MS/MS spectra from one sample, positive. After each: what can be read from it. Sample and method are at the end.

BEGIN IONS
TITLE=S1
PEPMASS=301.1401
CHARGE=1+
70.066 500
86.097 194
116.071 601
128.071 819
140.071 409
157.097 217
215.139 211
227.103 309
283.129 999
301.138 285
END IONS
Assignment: C13H21N2O6+; most likely C13H20N2O6 as [M+H]+. No structure assigned. Confidence 0.81. Retention 0.5 min.
Peak formulas, by exact mass: 70.066: C4H8N+; 86.097: C5H12N+; 116.071: C5H10NO2+ (loss of C8H11NO4); 128.071: C6H10NO2+ (loss of C7H11NO4); 140.071: C7H10NO2+ (loss of C6H11NO4); 157.097: C7H13N2O2+ (loss of C6H8O4); 215.139: C10H19N2O3+ (loss of C3H2O3); 227.103: C10H15N2O4+ (loss of C3H6O2); 283.129: C13H19N2O5+ (loss of H2O); 301.138: C13H21N2O6+ (precursor)

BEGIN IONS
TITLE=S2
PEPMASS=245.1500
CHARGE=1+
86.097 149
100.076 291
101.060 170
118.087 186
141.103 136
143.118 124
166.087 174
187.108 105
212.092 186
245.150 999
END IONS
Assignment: Ion formula C11H21N2O4+; adduct and structure open. Class: Carboxylic acids and derivatives. Confidence 0.99. Retention 0.5 min.
Peak formulas, by exact mass: 86.097: C5H12N+ (loss of C6H9NO4); 100.076: C5H10NO+ (loss of C6H11NO3); 101.060: C5H9O2+ (loss of C6H12N2O2); 118.087: C5H12NO2+ (loss of C6H9NO2); 141.103: C7H13N2O+ (loss of C4H8O3); 143.118: C7H15N2O+ (loss of C4H6O3); 166.087: C9H12NO2+ (loss of C2H9NO2); 187.108: C8H15N2O3+ (loss of C3H6O); 245.150: C11H21N2O4+ (precursor)

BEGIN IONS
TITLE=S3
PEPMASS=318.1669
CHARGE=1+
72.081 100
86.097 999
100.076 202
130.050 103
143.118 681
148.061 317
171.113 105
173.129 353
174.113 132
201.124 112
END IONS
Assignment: C13H24N3O6+; most likely C13H23N3O6 as [M+H]+. No structure assigned. Class: Polypeptides. Confidence 0.98. Retention 0.5 min.
Peak formulas, by exact mass: 72.081: C4H10N+; 86.097: C5H12N+; 100.076: C5H10NO+; 130.050: C5H8NO3+ (loss of C8H16N2O3); 143.118: C7H15N2O+ (loss of C6H9NO5); 148.061: C5H10NO4+ (loss of C8H14N2O2); 171.113: C8H15N2O2+ (loss of C5H9NO4); 173.129: C8H17N2O2+ (loss of C5H7NO4); 174.113: C8H16NO3+ (loss of C5H8N2O3); 201.124: C9H17N2O3+ (loss of C4H7NO3)

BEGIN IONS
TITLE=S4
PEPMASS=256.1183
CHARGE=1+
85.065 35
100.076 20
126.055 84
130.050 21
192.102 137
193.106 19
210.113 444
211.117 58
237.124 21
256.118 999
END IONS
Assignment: C12H18NO5+; most likely C12H17NO5 as [M+H]+. No structure assigned. Class: Carboxylic acids and derivatives. Confidence 0.91. Retention 0.6 min.
Peak formulas, by exact mass: 85.065: C5H9O+ (loss of C7H9NO4); 100.076: C5H10NO+ (loss of C7H8O4); 126.055: C6H8NO2+ (loss of C6H10O3); 130.050: C5H8NO3+ (loss of C7H10O2); 192.102: C11H14NO2+ (loss of CH2O2 + H2O); 210.113: C11H16NO3+ (loss of CH2O2); 256.118: C12H18NO5+ (precursor)

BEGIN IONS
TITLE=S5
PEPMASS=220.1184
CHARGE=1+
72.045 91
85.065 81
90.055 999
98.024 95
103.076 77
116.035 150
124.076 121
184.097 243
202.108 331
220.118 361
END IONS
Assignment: Putatively pantothenic acid (C9H17NO5, [M+H]+): OC(C(=O)NCCC(=O)O)C(C)(C)CO. Class: Organic oxygen compounds > Organooxygen compounds. Retention 0.6 min.
Peak formulas, by exact mass: 72.045: C3H6NO+ (loss of C6H12O4); 85.065: C5H9O+ (loss of C4H9NO4); 90.055: C3H8NO2+ (loss of C6H10O3); 98.024: C4H4NO2+ (loss of C5H14O3); 103.076: C5H11O2+ (loss of C4H7NO3); 116.035: C4H6NO3+ (loss of C5H12O2); 124.076: C7H10NO+ (loss of C2H8O4); 184.097: C9H14NO3+ (loss of 2 H2O); 202.108: C9H16NO4+ (loss of H2O); 220.118: C9H18NO5+ (precursor)

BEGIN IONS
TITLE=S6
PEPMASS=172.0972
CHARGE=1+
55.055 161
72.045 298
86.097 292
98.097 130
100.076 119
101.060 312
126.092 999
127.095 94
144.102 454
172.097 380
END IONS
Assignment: Ion formula C8H14NO3+; adduct and structure open. Confidence 0.98. Retention 0.6 min.
Peak formulas, by exact mass: 55.055: C4H7+ (loss of C4H7NO3); 72.045: C3H6NO+ (loss of C5H8O2); 86.097: C5H12N+ (loss of C3H2O3); 98.097: C6H12N+ (loss of C2H2O3); 100.076: C5H10NO+ (loss of C3H4O2); 101.060: C5H9O2+ (loss of C3H5NO); 126.092: C7H12NO+ (loss of CH2O2); 144.102: C7H14NO2+ (loss of CO); 172.097: C8H14NO3+ (precursor)

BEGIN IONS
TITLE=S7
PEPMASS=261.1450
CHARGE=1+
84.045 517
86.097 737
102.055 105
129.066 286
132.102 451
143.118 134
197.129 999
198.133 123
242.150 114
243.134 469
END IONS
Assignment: C11H21N2O5+; most likely C11H20N2O5 as [M+H]+. No structure assigned. Class: Carboxylic acids and derivatives. Confidence 0.98. Retention 0.6 min.
Possible structures for C11H20N2O5 [M+H]+ (probability): glutamylisoleucine, CCC(C)C(NC(=O)C(N)CCC(=O)O)C(=O)O, p=43%; Glu-Leu, CC(C)CC(NC(=O)C(N)CCC(=O)O)C(=O)O, p=3%; gamma-Glu-Ile, CCC(C)C(NC(=O)CCC(N)C(=O)O)C(=O)O, p=3%; not listed, p=51%
Peak formulas, by exact mass: 84.045: C4H6NO+ (loss of C7H15NO4); 86.097: C5H12N+ (loss of C6H9NO5); 102.055: C4H8NO2+ (loss of C7H13NO3); 129.066: C5H9N2O2+ (loss of C6H12O3); 132.102: C6H14NO2+ (loss of C5H7NO3); 143.118: C7H15N2O+ (loss of C4H6O4); 197.129: C10H17N2O2+ (loss of CH2O2 + H2O); 243.134: C11H19N2O4+ (loss of H2O)

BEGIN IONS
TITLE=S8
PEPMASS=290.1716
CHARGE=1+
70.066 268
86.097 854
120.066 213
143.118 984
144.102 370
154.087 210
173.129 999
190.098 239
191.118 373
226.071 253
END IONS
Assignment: C12H24N3O5+; most likely C12H23N3O5 as [M+H]+. No structure assigned. Confidence 0.99. Retention 0.6 min.
Peak formulas, by exact mass: 70.066: C4H8N+; 86.097: C5H12N+; 120.066: C4H10NO3+ (loss of C8H14N2O2); 143.118: C7H15N2O+ (loss of C5H9NO4); 144.102: C7H14NO2+ (loss of C5H10N2O3); 154.087: C8H12NO2+ (loss of C4H12N2O3); 173.129: C8H17N2O2+ (loss of C4H7NO3); 190.098: C10H12N3O+ (loss of C2H12O4); 191.118: C11H15N2O+ (loss of CH9NO4)

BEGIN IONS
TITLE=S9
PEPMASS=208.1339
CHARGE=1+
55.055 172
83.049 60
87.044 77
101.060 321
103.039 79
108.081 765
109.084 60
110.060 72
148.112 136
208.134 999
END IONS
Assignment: Ion formula C12H18NO2+; adduct and structure open. Confidence 1.00. Retention 0.6 min.
Peak formulas, by exact mass: 55.055: C4H7+ (loss of C8H11NO2); 83.049: C5H7O+ (loss of C7H11NO); 87.044: C4H7O2+ (loss of C8H11N); 101.060: C5H9O2+ (loss of C7H9N); 108.081: C7H10N+ (loss of C5H8O2); 110.060: C6H8NO+ (loss of C6H10O); 148.112: C10H14N+ (loss of C2H4O2); 208.134: C12H18NO2+ (precursor)

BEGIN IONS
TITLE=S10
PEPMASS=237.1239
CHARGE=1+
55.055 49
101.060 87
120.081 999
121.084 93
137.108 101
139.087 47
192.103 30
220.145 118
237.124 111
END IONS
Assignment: C12H17N2O3+; most likely C12H16N2O3 as [M+H]+. No structure assigned. Confidence 0.98. Retention 0.6 min.
Peak formulas, by exact mass: 55.055: C4H7+ (loss of C8H10N2O3); 101.060: C5H9O2+ (loss of C7H8N2O); 120.081: C8H10N+ (loss of C4H7NO3); 137.108: C8H13N2+ (loss of C4H4O3); 139.087: C7H11N2O+ (loss of C5H6O2); 237.124: C12H17N2O3+ (precursor)

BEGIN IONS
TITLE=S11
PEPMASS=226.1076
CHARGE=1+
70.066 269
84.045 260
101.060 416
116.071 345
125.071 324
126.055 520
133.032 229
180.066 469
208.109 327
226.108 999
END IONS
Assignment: Ion formula C11H16NO4+; adduct and structure open. Confidence 0.95. Retention 0.6 min.
Peak formulas, by exact mass: 70.066: C4H8N+ (loss of C7H8O4); 84.045: C4H6NO+ (loss of C7H10O3); 101.060: C5H9O2+ (loss of C6H7NO2); 116.071: C5H10NO2+ (loss of C6H6O2); 126.055: C6H8NO2+ (loss of C5H8O2); 180.066: C9H10NO3+ (loss of C2H6O); 226.108: C11H16NO4+ (precursor)

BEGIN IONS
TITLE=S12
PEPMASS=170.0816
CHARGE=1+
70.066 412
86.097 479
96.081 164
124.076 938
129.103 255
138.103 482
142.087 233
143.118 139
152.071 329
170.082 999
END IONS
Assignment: Ion formula C8H12NO3+; adduct and structure open. Confidence 0.98. Retention 0.6 min.
Peak formulas, by exact mass: 70.066: C4H8N+ (loss of C4H4O3); 86.097: C5H12N+ (loss of C3O3); 96.081: C6H10N+ (loss of C2H2O3); 124.076: C7H10NO+ (loss of CH2O2); 142.087: C7H12NO2+ (loss of CO); 152.071: C8H10NO2+ (loss of H2O); 170.082: C8H12NO3+ (precursor)

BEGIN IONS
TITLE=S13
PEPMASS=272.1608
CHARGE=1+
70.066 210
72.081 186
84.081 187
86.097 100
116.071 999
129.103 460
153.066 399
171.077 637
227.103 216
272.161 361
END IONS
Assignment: C12H22N3O4+; most likely C12H21N3O4 as [M+H]+. No structure assigned. Class: Carboxylic acids and derivatives. Confidence 0.98. Retention 0.7 min.
Possible structures for C12H21N3O4 [M+H]+ (probability): Gly-Val-Pro, CC(C)C(NC(=O)CN)C(=O)N1CCCC1C(=O)O, p=13%; CCC(C)C(NC(N)=O)C(=O)N1CCCC1C(=O)O (in silico), p=4%; not listed, p=83%
Peak formulas, by exact mass: 70.066: C4H8N+; 72.081: C4H10N+; 84.081: C5H10N+ (loss of C7H12N2O4); 86.097: C5H12N+ (loss of C7H10N2O4); 116.071: C5H10NO2+ (loss of C7H12N2O2); 129.103: C6H13N2O+ (loss of C6H9NO3); 153.066: C7H9N2O2+ (loss of C5H13NO2); 171.077: C7H11N2O3+ (loss of C5H11NO); 227.103: C10H15N2O4+ (loss of C2H7N); 272.161: C12H22N3O4+ (precursor)

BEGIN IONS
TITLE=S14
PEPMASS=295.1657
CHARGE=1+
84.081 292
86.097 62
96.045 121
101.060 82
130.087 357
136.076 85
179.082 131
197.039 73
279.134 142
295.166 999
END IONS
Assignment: Ion formula C15H23N2O4+; adduct and structure open. Class: Carboxylic acids and derivatives. Confidence 0.92. Retention 0.7 min.
Peak formulas, by exact mass: 84.081: C5H10N+; 86.097: C5H12N+; 96.045: C5H6NO+ (loss of C10H17NO3); 101.060: C5H9O2+ (loss of C10H14N2O2); 130.087: C6H12NO2+ (loss of C9H11NO2); 136.076: C8H10NO+ (loss of C7H13NO3); 179.082: C9H11N2O2+ (loss of C6H12O2); 279.134: C14H19N2O4+ (loss of CH4); 295.166: C15H23N2O4+ (precursor)

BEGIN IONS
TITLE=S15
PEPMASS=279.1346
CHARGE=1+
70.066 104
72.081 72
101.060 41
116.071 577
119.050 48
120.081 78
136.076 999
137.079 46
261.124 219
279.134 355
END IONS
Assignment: Neutral formula C14H18N2O4 ([M+H]+); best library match tyrosyl-proline, SMILES NC(Cc1ccc(O)cc1)C(=O)N1CCCC1C(=O)O. Class: Organic acids and derivatives > Carboxylic acids and derivatives. Retention 0.7 min.
Peak formulas, by exact mass: 70.066: C4H8N+ pyrrolinium (proline/pyrrolidine immonium); 72.081: C4H10N+; 116.071: C5H10NO2+ (loss of C9H9NO2); 119.050: C8H7O+ (loss of C6H12N2O3); 120.081: C8H10N+ phenylalanine immonium; 136.076: C8H10NO+ tyrosine immonium; 279.134: C14H19N2O4+ (precursor)

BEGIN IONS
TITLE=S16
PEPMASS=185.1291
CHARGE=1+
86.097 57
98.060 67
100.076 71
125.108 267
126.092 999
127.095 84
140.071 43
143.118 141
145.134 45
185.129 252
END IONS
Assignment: Ion formula C9H17N2O2+; adduct and structure open. Confidence 1.00. Retention 0.7 min.
Peak formulas, by exact mass: 86.097: C5H12N+ (loss of C4H5NO2); 98.060: C5H8NO+ (loss of C4H9NO); 100.076: C5H10NO+ (loss of C4H7NO); 125.108: C7H13N2+ (loss of C2H4O2); 126.092: C7H12NO+ (loss of C2H5NO); 140.071: C7H10NO2+ (loss of C2H7N); 143.118: C7H15N2O+ (loss of C2H2O); 185.129: C9H17N2O2+ (precursor)

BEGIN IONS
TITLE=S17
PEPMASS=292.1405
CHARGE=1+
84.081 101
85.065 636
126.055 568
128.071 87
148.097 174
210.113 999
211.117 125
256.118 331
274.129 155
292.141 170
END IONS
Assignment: C12H22NO7+; most likely C12H21NO7 as [M+H]+. No structure assigned. Confidence 0.93. Retention 0.7 min.
Peak formulas, by exact mass: 84.081: C5H10N+; 85.065: C5H9O+; 126.055: C6H8NO2+ (loss of C6H14O5); 128.071: C6H10NO2+ (loss of C6H12O5); 148.097: C6H14NO3+ (loss of C6H8O4); 210.113: C11H16NO3+ (loss of CH6O4); 256.118: C12H18NO5+ (loss of 2 H2O); 274.129: C12H20NO6+ (loss of H2O); 292.141: C12H22NO7+ (precursor)

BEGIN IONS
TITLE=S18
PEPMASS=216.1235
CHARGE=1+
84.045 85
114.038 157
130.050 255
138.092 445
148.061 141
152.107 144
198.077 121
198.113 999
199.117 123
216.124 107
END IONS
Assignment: C10H18NO4+; most likely C10H17NO4 as [M+H]+. No structure assigned. Confidence 0.91. Retention 0.7 min.
Possible structures for C10H17NO4 [M+H]+ (probability): 2-(cyclopentylamino)pentanedioic acid, O=C(O)CCC(NC1CCCC1)C(=O)O, p=20%; not listed, p=80%
Peak formulas, by exact mass: 84.045: C4H6NO+ (loss of C6H12O3); 130.050: C5H8NO3+ (loss of C5H10O); 138.092: C8H12NO+ (loss of C2H6O3); 148.061: C5H10NO4+ (loss of C5H8); 152.107: C9H14NO+ (loss of CH2O2 + H2O); 198.113: C10H16NO3+ (loss of H2O); 216.124: C10H18NO4+ (precursor)

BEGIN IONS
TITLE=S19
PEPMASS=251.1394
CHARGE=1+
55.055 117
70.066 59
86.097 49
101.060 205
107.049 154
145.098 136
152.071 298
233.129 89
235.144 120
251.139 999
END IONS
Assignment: Ion formula C13H19N2O3+; adduct and structure open. Confidence 0.93. Retention 0.7 min.
Peak formulas, by exact mass: 55.055: C4H7+ (loss of C9H12N2O3); 70.066: C4H8N+ (loss of C9H11NO3); 86.097: C5H12N+ (loss of C8H7NO3); 101.060: C5H9O2+ (loss of C8H10N2O); 107.049: C7H7O+ (loss of C6H12N2O2); 145.098: C6H13N2O2+ (loss of C7H6O); 152.071: C8H10NO2+ (loss of C5H9NO); 233.129: C13H17N2O2+ (loss of H2O); 251.139: C13H19N2O3+ (precursor)

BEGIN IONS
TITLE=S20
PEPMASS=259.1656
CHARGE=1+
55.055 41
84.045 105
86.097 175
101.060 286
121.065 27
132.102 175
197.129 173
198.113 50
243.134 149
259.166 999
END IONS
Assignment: Ion formula C12H23N2O4+; adduct and structure open. Class: Carboxylic acids and derivatives. Confidence 0.93. Retention 0.8 min.
Peak formulas, by exact mass: 55.055: C4H7+; 84.045: C4H6NO+ (loss of C8H17NO3); 86.097: C5H12N+ (loss of C7H11NO4); 101.060: C5H9O2+ (loss of C7H14N2O2); 121.065: C8H9O+ (loss of C4H14N2O3); 132.102: C6H14NO2+ (loss of C6H9NO2); 197.129: C10H17N2O2+ (loss of C2H6O2); 198.113: C10H16NO3+ (loss of C2H7NO); 243.134: C11H19N2O4+ (loss of CH4); 259.166: C12H23N2O4+ (precursor)

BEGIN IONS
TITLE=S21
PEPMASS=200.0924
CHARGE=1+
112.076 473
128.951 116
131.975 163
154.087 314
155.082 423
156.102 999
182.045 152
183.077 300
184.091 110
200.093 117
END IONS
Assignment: Ion formula C9H14NO4+; adduct and structure open. Confidence 0.99. Retention 0.8 min.
Peak formulas, by exact mass: 112.076: C6H10NO+ (loss of C3H4O3); 154.087: C8H12NO2+ (loss of CH2O2); 156.102: C8H14NO2+ (loss of CO2); 200.093: C9H14NO4+ (precursor)

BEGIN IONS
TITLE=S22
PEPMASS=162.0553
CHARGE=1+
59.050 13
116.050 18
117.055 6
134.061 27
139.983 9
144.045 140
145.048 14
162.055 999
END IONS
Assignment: Ion formula C9H8NO2+; adduct and structure open. Confidence 1.00. Retention 0.8 min.
Peak formulas, by exact mass: 116.050: C8H6N+ (loss of CH2O2); 134.061: C8H8NO+ (loss of CO); 144.045: C9H6NO+ (loss of H2O); 162.055: C9H8NO2+ (precursor)

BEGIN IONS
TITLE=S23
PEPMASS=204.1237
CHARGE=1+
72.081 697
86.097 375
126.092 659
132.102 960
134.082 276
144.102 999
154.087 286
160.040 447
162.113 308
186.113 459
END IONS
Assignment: Ion formula C9H18NO4+; adduct and structure open. Class: Carboxylic acids and derivatives. Confidence 1.00. Retention 0.8 min.
Peak formulas, by exact mass: 72.081: C4H10N+ (loss of C5H8O4); 86.097: C5H12N+ (loss of C4H6O4); 126.092: C7H12NO+ (loss of C2H6O3); 132.102: C6H14NO2+ (loss of C3H4O2); 134.082: C5H12NO3+ (loss of C4H6O); 144.102: C7H14NO2+ (loss of C2H4O2); 154.087: C8H12NO2+ (loss of CH6O2); 162.113: C7H16NO3+ (loss of C2H2O); 186.113: C9H16NO3+ (loss of H2O)

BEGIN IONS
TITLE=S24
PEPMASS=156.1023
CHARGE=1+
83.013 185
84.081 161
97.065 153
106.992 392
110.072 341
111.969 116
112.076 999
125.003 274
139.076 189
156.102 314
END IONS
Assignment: Ion formula C8H14NO2+; adduct and structure open. Confidence 0.97. Retention 0.8 min.
Peak formulas, by exact mass: 83.013: C4H3O2+ (loss of C4H11N); 84.081: C5H10N+ (loss of C3H4O2); 97.065: C6H9O+ (loss of C2H5NO); 112.076: C6H10NO+ (loss of C2H4O); 139.076: C8H11O2+ (loss of NH3); 156.102: C8H14NO2+ (precursor)

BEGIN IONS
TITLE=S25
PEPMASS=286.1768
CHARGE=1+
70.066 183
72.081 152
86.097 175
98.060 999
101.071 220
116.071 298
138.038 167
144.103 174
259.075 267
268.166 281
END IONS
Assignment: Ion formula C13H24N3O4+; adduct and structure open. Confidence 0.95. Retention 0.8 min.
Peak formulas, by exact mass: 70.066: C4H8N+; 72.081: C4H10N+; 86.097: C5H12N+; 98.060: C5H8NO+ (loss of C8H16N2O3); 101.071: C4H9N2O+ (loss of C9H15NO3); 116.071: C5H10NO2+ (loss of C8H14N2O2); 144.103: C7H14NO2+ (loss of C6H10N2O2); 268.166: C13H22N3O3+ (loss of H2O)

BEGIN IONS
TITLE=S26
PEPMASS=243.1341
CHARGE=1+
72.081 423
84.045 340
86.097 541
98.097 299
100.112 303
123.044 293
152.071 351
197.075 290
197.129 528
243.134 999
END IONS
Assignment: Ion formula C11H19N2O4+; adduct and structure open. Confidence 0.99. Retention 0.8 min.
Peak formulas, by exact mass: 72.081: C4H10N+ (loss of C7H9NO4); 84.045: C4H6NO+ (loss of C7H13NO3); 86.097: C5H12N+ (loss of C6H7NO4); 98.097: C6H12N+ (loss of C5H7NO4); 100.112: C6H14N+ (loss of C5H5NO4); 123.044: C7H7O2+ (loss of C4H12N2O2); 152.071: C8H10NO2+ (loss of C3H9NO2); 197.129: C10H17N2O2+ (loss of CH2O2); 243.134: C11H19N2O4+ (precursor)

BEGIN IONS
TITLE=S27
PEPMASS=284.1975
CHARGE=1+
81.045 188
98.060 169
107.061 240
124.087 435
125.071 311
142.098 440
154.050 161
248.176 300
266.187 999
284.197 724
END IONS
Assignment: C14H26N3O3+; most likely C14H25N3O3 as [M+H]+. No structure assigned. Confidence 0.86. Retention 0.8 min.
Possible structures for C14H25N3O3 [M+H]+ (probability): CCCCCC(O)CC(=O)NC(CO)Cc1cnc[nH]1 (in silico), p=6%; O=C(CCCCCCCO)NC(CO)Cc1cnc[nH]1 (in silico), p=3%; CCC(O)CCCCC(=O)NC(CO)Cc1cnc[nH]1 (in silico), p=3%; not listed, p=88%
Peak formulas, by exact mass: 81.045: C4H5N2+; 98.060: C5H8NO+ (loss of C9H18N2O2); 107.061: C6H7N2+ (loss of C8H19NO3); 124.087: C6H10N3+ (loss of C8H16O3); 125.071: C6H9N2O+ (loss of C8H17NO2); 142.098: C6H12N3O+ (loss of C8H14O2); 154.050: C7H8NO3+ (loss of C7H18N2); 248.176: C14H22N3O+ (loss of 2 H2O); 266.187: C14H24N3O2+ (loss of H2O); 284.197: C14H26N3O3+ (precursor)

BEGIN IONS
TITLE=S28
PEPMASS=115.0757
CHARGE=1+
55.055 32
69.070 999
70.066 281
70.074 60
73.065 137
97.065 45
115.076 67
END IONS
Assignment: C6H10O2, seen as [M+H]+. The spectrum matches Gamma-Caprolactone, CCC1CCC(=O)O1 (MSI level 2). (Lactones). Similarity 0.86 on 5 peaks. Retention 0.8 min.
Peak formulas, by exact mass: 55.055: C4H7+ (loss of C2H4O2); 69.070: C5H9+ (loss of CH2O2); 73.065: C4H9O+ (loss of C2H2O); 97.065: C6H9O+ (loss of H2O); 115.076: C6H11O2+ (precursor)

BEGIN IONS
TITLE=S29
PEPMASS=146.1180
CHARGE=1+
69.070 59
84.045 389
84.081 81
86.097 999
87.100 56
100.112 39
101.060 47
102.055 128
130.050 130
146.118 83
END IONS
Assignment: Ion formula C7H16NO2+; adduct and structure open. Class: Carboxylic acids and derivatives. Confidence 1.00. Retention 0.8 min.
Peak formulas, by exact mass: 69.070: C5H9+ (loss of C2H7NO2); 84.045: C4H6NO+ (loss of C3H10O); 84.081: C5H10N+ (loss of C2H6O2); 86.097: C5H12N+ (loss of C2H4O2); 101.060: C5H9O2+ (loss of C2H7N); 102.055: C4H8NO2+ (loss of C3H8); 146.118: C7H16NO2+ (precursor)

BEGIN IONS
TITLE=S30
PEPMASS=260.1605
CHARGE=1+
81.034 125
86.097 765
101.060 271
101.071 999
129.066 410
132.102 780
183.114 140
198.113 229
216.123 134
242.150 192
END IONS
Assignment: C11H22N3O4+; most likely C11H21N3O4 as [M+H]+. No structure assigned. Class: Carboxylic acids and derivatives. Confidence 0.98. Retention 0.8 min.
Peak formulas, by exact mass: 81.034: C5H5O+ (loss of C6H17N3O3); 86.097: C5H12N+ (loss of C6H10N2O4); 101.060: C5H9O2+ (loss of C6H13N3O2); 101.071: C4H9N2O+ (loss of C7H13NO3); 129.066: C5H9N2O2+ (loss of C6H13NO2); 132.102: C6H14NO2+ (loss of C5H8N2O2); 183.114: C9H15N2O2+ (loss of C2H7NO2); 198.113: C10H16NO3+ (loss of CH6N2O); 216.123: C10H18NO4+ (loss of CH4N2); 242.150: C11H20N3O3+ (loss of H2O)

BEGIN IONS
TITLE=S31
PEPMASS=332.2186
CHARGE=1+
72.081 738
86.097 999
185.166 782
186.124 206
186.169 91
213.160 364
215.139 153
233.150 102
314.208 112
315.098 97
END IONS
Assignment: C15H30N3O5+; most likely C15H29N3O5 as [M+H]+. No structure assigned. Confidence 0.97. Retention 0.8 min.
Possible structures for C15H29N3O5 [M+H]+ (probability): Leu-Val-Thr, CC(C)CC(N)C(=O)NC(C(=O)NC(C(=O)O)C(C)O)C(C)C, p=9%; Ile-Val-Thr, CCC(C)C(N)C(=O)NC(C(=O)NC(C(=O)O)C(C)O)C(C)C, p=3%; not listed, p=88%
Peak formulas, by exact mass: 72.081: C4H10N+; 86.097: C5H12N+; 185.166: C10H21N2O+ (loss of C5H9NO4); 186.124: C8H16N3O2+ (loss of C7H14O3); 213.160: C11H21N2O2+ (loss of C4H9NO3); 215.139: C10H19N2O3+ (loss of C5H11NO2); 233.150: C10H21N2O4+ (loss of C5H9NO); 314.208: C15H28N3O4+ (loss of H2O)

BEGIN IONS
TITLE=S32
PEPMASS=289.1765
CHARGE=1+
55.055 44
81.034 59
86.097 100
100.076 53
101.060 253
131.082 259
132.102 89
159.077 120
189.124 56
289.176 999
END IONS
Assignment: Ion formula C13H25N2O5+; adduct and structure open. Class: Carboxylic acids and derivatives. Confidence 0.93. Retention 0.8 min.
Peak formulas, by exact mass: 55.055: C4H7+; 81.034: C5H5O+; 86.097: C5H12N+; 100.076: C5H10NO+ (loss of C8H15NO4); 101.060: C5H9O2+ (loss of C8H16N2O3); 131.082: C5H11N2O2+ (loss of C8H14O3); 132.102: C6H14NO2+ (loss of C7H11NO3); 159.077: C6H11N2O3+ (loss of C7H14O2); 189.124: C8H17N2O3+ (loss of C5H8O2); 289.176: C13H25N2O5+ (precursor)

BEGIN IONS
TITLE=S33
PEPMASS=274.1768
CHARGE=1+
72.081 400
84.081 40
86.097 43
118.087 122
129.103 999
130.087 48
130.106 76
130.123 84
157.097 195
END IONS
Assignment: C12H24N3O4+; most likely C12H23N3O4 as [M+H]+. No structure assigned. Confidence 0.98. Retention 0.8 min.
Possible structures for C12H23N3O4 [M+H]+ (probability): Gly-Val-Val, CC(C)C(NC(=O)C(NC(=O)CN)C(C)C)C(=O)O, p=45%; Val-Gly-Val, CC(C)C(N)C(=O)NCC(=O)NC(C(=O)O)C(C)C, p=5%; not listed, p=50%
Peak formulas, by exact mass: 72.081: C4H10N+; 84.081: C5H10N+ (loss of C7H14N2O4); 86.097: C5H12N+ (loss of C7H12N2O4); 118.087: C5H12NO2+ (loss of C7H12N2O2); 129.103: C6H13N2O+ (loss of C6H11NO3); 130.087: C6H12NO2+ (loss of C6H12N2O2); 130.123: C7H16NO+ (loss of C5H8N2O3); 157.097: C7H13N2O2+ (loss of C5H11NO2)

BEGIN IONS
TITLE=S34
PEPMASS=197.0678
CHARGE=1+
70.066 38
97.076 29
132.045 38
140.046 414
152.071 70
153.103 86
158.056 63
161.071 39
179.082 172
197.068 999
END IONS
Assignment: C7H9N4O3+; most likely C7H8N4O3 as [M+H]+. No structure assigned. Confidence 0.98. Retention 0.9 min.
Possible structures for C7H8N4O3 [M+H]+ (probability): 1,7-dimethyluric acid, Cn1c(=O)[nH]c2[nH]c(=O)n(C)c2c1=O, p=28%; 1,9-dimethyluric acid, Cn1c(=O)[nH]c2c([nH]c(=O)n2C)c1=O, p=4%; 1,3-dimethyluric acid, Cn1c(=O)c2[nH]c(=O)[nH]c2n(C)c1=O, p=4%; not listed, p=64%
Peak formulas, by exact mass: 70.066: C4H8N+ (loss of C3HN3O3); 97.076: C5H9N2+ (loss of C2N2O3); 140.046: C5H6N3O2+ (loss of C2H3NO); 158.056: C5H8N3O3+ (loss of C2HN); 197.068: C7H9N4O3+ (precursor)

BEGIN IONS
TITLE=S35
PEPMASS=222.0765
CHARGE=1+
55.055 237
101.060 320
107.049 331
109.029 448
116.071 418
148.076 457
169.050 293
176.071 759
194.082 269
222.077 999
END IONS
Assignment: Ion formula C11H12NO4+; adduct and structure open. Confidence 1.00. Retention 0.9 min.
Peak formulas, by exact mass: 55.055: C4H7+ (loss of C7H5NO4); 101.060: C5H9O2+ (loss of C6H3NO2); 107.049: C7H7O+ (loss of C4H5NO3); 109.029: C6H5O2+ (loss of C5H7NO2); 148.076: C9H10NO+ (loss of C2H2O3); 169.050: C8H9O4+ (loss of C3H3N); 176.071: C10H10NO2+ (loss of CH2O2); 194.082: C10H12NO3+ (loss of CO); 222.077: C11H12NO4+ (precursor)

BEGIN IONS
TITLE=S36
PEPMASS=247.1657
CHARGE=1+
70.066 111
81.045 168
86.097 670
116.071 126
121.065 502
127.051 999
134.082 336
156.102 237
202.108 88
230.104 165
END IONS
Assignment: C11H23N2O4+; most likely C11H22N2O4 as [M+H]+. No structure assigned. Class: Carboxylic acids and derivatives. Confidence 0.99. Retention 0.9 min.
Peak formulas, by exact mass: 70.066: C4H8N+ (loss of C7H15NO4); 81.045: C4H5N2+ (loss of C7H18O4); 86.097: C5H12N+ (loss of C6H11NO4); 116.071: C5H10NO2+ (loss of C6H13NO2); 121.065: C8H9O+ (loss of C3H14N2O3); 127.051: C5H7N2O2+ (loss of C6H16O2); 134.082: C5H12NO3+ (loss of C6H11NO); 156.102: C8H14NO2+ (loss of C3H9NO2); 202.108: C9H16NO4+ (loss of C2H7N)

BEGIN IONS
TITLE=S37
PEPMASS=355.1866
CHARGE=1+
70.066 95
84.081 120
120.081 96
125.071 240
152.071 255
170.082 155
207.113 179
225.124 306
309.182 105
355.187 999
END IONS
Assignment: Formula only (level 4): C17H26N2O6, [M+H]+. Retention 0.9 min.
Peak formulas, by exact mass: 70.066: C4H8N+; 84.081: C5H10N+; 120.081: C8H10N+; 125.071: C6H9N2O+; 152.071: C8H10NO2+; 170.082: C8H12NO3+ (loss of C9H15NO3); 207.113: C11H15N2O2+ (loss of C6H12O4); 225.124: C11H17N2O3+ (loss of C6H10O3); 309.182: C16H25N2O4+ (loss of CH2O2); 355.187: C17H27N2O6+ (precursor)

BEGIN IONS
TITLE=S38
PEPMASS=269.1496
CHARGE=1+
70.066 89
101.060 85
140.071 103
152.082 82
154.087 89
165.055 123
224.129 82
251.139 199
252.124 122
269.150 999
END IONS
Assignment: Best ion formula, uncertain: C13H21N2O4+. Confidence 0.53. Retention 0.9 min.
Possible structures for C13H20N2O4 [M+H]+ (probability): Cc1ncc(CO)c(CNC(C(=O)O)C(C)C)c1O, p=38%; not listed, p=62%
Peak formulas, by exact mass: 70.066: C4H8N+ (loss of C9H13NO4); 101.060: C5H9O2+ (loss of C8H12N2O2); 140.071: C7H10NO2+ (loss of C6H11NO2); 154.087: C8H12NO2+ (loss of C5H9NO2); 165.055: C9H9O3+ (loss of C4H12N2O); 224.129: C12H18NO3+ (loss of CH3NO); 251.139: C13H19N2O3+ (loss of H2O); 252.124: C13H18NO4+ (loss of NH3); 269.150: C13H21N2O4+ (precursor)

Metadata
Species: Homo sapiens
Acquired on: Q Exactive
Treatment: vegan diet
Material: feces
Extract: methanol-water (1:1)
Material form: lyophilized
Method: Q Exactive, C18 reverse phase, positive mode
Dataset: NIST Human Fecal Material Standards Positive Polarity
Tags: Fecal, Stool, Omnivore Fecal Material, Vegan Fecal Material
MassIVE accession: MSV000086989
